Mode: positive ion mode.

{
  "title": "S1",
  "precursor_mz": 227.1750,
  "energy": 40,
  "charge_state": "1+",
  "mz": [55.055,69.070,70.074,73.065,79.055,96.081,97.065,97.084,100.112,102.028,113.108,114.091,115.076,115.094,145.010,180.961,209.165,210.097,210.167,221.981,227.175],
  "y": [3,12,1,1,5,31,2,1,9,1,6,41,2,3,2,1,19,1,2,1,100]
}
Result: Composition C12H23N2O2+; not identified further. RT = 4.1 min.
Peak assignments: 227.175: C12H23N2O2+ (precursor); 209.165: C12H21N2O+ (H2O lost); 114.091: C6H12NO+; 113.108: C6H13N2+; 100.112: C6H14N+; 97.065: C6H9O+; 96.081: C6H10N+; 79.055: C6H7+; 69.070: C5H9+; 55.055: C4H7+

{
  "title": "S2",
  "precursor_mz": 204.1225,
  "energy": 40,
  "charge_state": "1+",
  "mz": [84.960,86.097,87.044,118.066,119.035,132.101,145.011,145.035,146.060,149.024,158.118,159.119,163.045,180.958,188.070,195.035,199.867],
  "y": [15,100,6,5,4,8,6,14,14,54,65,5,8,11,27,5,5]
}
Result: Composition C9H18NO4+; not identified further. Class: Carboxylic acids and derivatives. RT = 4.4 min.
Peak assignments: 158.118: C8H16NO2+ (CH2O2 lost); 132.101: C6H14NO2+ (C3H4O2 lost); 119.035: C4H7O4+ (C5H11N lost); 87.044: C4H7O2+; 86.097: C5H12N+

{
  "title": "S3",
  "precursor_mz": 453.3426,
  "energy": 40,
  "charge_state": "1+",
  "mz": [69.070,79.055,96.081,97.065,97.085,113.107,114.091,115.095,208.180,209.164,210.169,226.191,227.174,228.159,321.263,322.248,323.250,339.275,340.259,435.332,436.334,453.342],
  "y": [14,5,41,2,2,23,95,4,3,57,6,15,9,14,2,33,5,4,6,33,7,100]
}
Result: Composition C24H45N4O4+; not identified further. Class: Lactams. RT = 4.1 min.
Peak assignments: 453.342: C24H45N4O4+ (precursor); 340.259: C18H34N3O3+; 339.275: C18H35N4O2+; 322.248: C18H32N3O2+; 226.191: C12H24N3O+; 209.164: C12H21N2O+; 114.091: C6H12NO+; 113.107: C6H13N2+; 96.081: C6H10N+; 79.055: C6H7+; 69.070: C5H9+

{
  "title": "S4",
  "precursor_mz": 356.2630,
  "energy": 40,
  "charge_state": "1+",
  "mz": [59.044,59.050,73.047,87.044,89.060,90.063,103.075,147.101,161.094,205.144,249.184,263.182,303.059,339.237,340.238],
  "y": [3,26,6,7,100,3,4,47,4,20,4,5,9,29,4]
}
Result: C16H38NO7+; most likely C16H34O7 as [M+NH4]+. No structure assigned. Class: Organooxygen compounds. RT = 4.8 min.
Structure candidates for C16H34O7 [M+NH4]+, most likely first: CC(O)COC(C)COC(C)COC(C)COCCOCCO (0.11); CC(CO)OCC(C)OCC(C)OCC(C)OCCOCCO (in silico) (0.04); other (0.85)
Peak assignments: 339.237: C16H35O7+ (NH3 lost); 147.101: C7H15O3+; 103.075: C5H11O2+; 89.060: C4H9O2+; 87.044: C4H7O2+; 59.050: C3H7O+

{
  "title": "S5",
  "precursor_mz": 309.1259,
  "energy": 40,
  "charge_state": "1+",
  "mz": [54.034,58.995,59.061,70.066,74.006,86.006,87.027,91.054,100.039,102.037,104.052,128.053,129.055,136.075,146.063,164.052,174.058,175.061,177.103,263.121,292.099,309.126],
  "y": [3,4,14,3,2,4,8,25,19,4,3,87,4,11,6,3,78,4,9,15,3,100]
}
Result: Composition C15H21N2O3S+; not identified further. Class: Carboxylic acids and derivatives. RT = 4.6 min.
Peak assignments: 309.126: C15H21N2O3S+ (precursor); 263.121: C14H19N2OS+ (CH2O2 lost); 177.103: C10H13N2O+; 174.058: C7H12NO2S+; 146.063: C6H12NOS+; 136.075: C8H10NO+; 128.053: C6H10NS+; 102.037: C4H8NS+; 100.039: C4H6NO2+; 91.054: C7H7+; 87.027: C4H7S+; 86.006: C3H4NS+; 59.061: C2H7N2+; 58.995: C2H3S+

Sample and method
Species: Homo sapiens
Mass spectrometer: Thermo Q Exactive HF-X Orbitrap
Material: gastric cancer cells
Strain: SNU-668 Erastin-resistant
Genotype: non-targeting control shRNA
Method: positive ion mode
Run details: chromatography: Reversed phase; ACQUITY UPLC HSS T3 (100 x 2.1 mm, 1.8 µm); treatment: Control
Study: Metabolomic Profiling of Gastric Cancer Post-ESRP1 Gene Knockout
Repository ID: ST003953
